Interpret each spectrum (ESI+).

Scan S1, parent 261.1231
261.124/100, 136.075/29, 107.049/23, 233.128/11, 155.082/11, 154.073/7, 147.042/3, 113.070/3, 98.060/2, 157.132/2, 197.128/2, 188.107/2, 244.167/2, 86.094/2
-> [M+H]+ of C14H16N2O3. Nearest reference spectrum cyclo(tyrosyl-prolyl), O=C1C(Cc2ccc(O)cc2)N=C(O)C2CCCN12; the fit is partial, so an isomer is as likely. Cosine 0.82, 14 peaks. RT 1.5 min.
Peak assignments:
  98.060 C5H8NO+
  107.049 C7H7O+
  113.070 C5H9N2O+
  136.075 C8H10NO+
  147.042 C9H7O2+
  155.082 C7H11N2O2+
  188.107 C12H14NO+ loss of C2H3NO2
  233.128 C13H17N2O2+ loss of CO
  261.124 C14H17N2O3+ precursor

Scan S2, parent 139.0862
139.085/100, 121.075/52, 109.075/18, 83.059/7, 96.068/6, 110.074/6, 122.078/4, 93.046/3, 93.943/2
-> C7H11N2O+; most likely C7H10N2O as [M+H]+. No structure assigned. Confidence 0.91. RT 1.3 min.
Candidates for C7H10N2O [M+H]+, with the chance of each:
  2-(3-methylpyrazin-2-yl)ethanol, Cc1nccnc1CCO, p=0.23
  2-(6-methylpyrazin-2-yl)ethanol, Cc1cncc(CCO)n1, p=0.21
  2-(5-methylpyrazin-2-yl)ethanol, Cc1cnc(CCO)cn1, p=0.05
  3-(2-methyl-1H-imidazol-5-yl)prop-2-en-1-ol, Cc1ncc(C=CCO)[nH]1, p=0.03
  none of these, p=0.48
Peak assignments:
  83.059 C4H7N2+ loss of C3H4O
  93.046 C5H5N2+ loss of C2H6O
  109.075 C6H9N2+ loss of CH2O
  121.075 C7H9N2+ loss of H2O
  139.085 C7H11N2O+ precursor

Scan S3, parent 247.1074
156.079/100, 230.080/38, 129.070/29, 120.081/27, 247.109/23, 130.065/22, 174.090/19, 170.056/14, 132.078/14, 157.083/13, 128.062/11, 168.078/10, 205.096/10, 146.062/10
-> C13H15N2O3+; most likely C13H14N2O3 as [M+H]+. No structure assigned. Confidence 0.95. RT 1.4 min.
Candidates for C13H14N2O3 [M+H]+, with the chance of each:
  O=C(O)C1Cc2c([nH]c3ccccc23)C(CO)N1, p=0.50
  O=C(O)C1Cc2c([nH]c3ccccc23)CN1CO, p=0.04
  N-Acetyltryptophan, CC(=O)NC(Cc1c[nH]c2ccccc12)C(=O)O, p=0.03
  none of these, p=0.43
Peak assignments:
  120.081 C8H10N+
  129.070 C10H9+
  130.065 C9H8N+
  156.079 C11H10N+ loss of C2H5NO3
  174.090 C11H12NO+ loss of C2H3NO2
  205.096 C11H13N2O2+ loss of C2H2O
  230.080 C13H12NO3+ loss of NH3
  247.109 C13H15N2O3+ precursor

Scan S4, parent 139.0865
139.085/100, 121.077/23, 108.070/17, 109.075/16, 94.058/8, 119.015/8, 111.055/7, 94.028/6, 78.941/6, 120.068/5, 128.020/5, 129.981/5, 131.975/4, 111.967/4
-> C7H11N2O+; most likely C7H10N2O as [M+H]+. No structure assigned. Confidence 0.92. RT 1.4 min.
Candidates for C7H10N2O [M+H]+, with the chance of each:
  2-(1-ethenylimidazol-4-yl)ethanol, C=Cn1cnc(CCO)c1, p=0.13
  2-(5-amino-3-pyridinyl)ethanol, Nc1cncc(CCO)c1, p=0.07
  2-(6-methylpyrazin-2-yl)ethanol, Cc1cncc(CCO)n1, p=0.06
  2-(2-methylpyrimidin-5-yl)ethanol, Cc1ncc(CCO)cn1, p=0.06
  none of these, p=0.68
Peak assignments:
  94.028 C5H4NO+ loss of C2H7N
  109.075 C6H9N2+ loss of CH2O
  111.055 C5H7N2O+ loss of C2H4
  121.077 C7H9N2+ loss of H2O
  139.085 C7H11N2O+ precursor

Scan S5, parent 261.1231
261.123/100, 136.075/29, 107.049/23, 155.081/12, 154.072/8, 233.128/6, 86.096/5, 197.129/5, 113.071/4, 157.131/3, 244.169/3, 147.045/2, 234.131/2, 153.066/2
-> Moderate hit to cyclo(tyrosyl-prolyl), C(c1ccc(O)cc1)C1N=C(O)C2CCCN2C1=O; C14H16N2O3 as [M+H]+. The formula is firmer than the structure. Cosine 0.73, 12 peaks. RT 1.4 min.
Peak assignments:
  107.049 C7H7O+
  113.071 C5H9N2O+
  136.075 C8H10NO+
  147.045 C9H7O2+
  153.066 C7H9N2O2+
  155.081 C7H11N2O2+
  233.128 C13H17N2O2+ loss of CO
  261.123 C14H17N2O3+ precursor

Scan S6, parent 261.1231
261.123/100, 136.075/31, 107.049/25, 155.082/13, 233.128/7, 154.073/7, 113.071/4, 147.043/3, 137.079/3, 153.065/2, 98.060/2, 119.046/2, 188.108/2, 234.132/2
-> [M+H]+ of C14H16N2O3. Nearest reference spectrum cyclo(tyrosyl-prolyl), O=C1C(Cc2ccc(O)cc2)N=C(O)C2CCCN12; the fit is partial, so an isomer is as likely. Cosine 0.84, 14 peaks. RT 1.5 min.
Peak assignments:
  98.060 C5H8NO+
  107.049 C7H7O+
  113.071 C5H9N2O+
  119.046 C3H7N2O3+
  136.075 C8H10NO+
  147.043 C9H7O2+
  153.065 C7H9N2O2+
  155.082 C7H11N2O2+
  188.108 C12H14NO+ loss of C2H3NO2
  233.128 C13H17N2O2+ loss of CO
  261.123 C14H17N2O3+ precursor

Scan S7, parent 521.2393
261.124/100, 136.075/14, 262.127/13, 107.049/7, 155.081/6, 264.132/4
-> Composition C28H33N4O6+; not identified further. Confidence 1.00. RT 1.5 min.
Peak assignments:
  107.049 C7H7O+
  136.075 C8H10NO+
  155.081 C7H11N2O2+
  261.124 C14H17N2O3+
  264.132 C13H18N3O3+

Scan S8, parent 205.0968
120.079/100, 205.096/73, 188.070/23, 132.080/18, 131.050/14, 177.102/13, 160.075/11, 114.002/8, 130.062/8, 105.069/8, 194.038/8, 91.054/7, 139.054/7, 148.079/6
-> Composition C11H13N2O2+; not identified further. Confidence 0.95. RT 1.4 min.
Peak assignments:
  91.054 C7H7+
  105.069 C8H9+
  120.079 C8H10N+ loss of C3H3NO2
  131.050 C9H7O+ loss of C2H6N2O
  132.080 C9H10N+ loss of C2H3NO2
  160.075 C10H10NO+ loss of CH3NO
  177.102 C10H13N2O+ loss of CO
  188.070 C11H10NO2+ loss of NH3
  205.096 C11H13N2O2+ precursor

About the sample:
Study organism: Escherichia coli
Mass spectrometer: maXis 4G
Material: culture supernatant
Medium: tryptic soy broth
Extract: solid-phase extraction, methanol eluate
Study: AMG Bloom Attack
Accession: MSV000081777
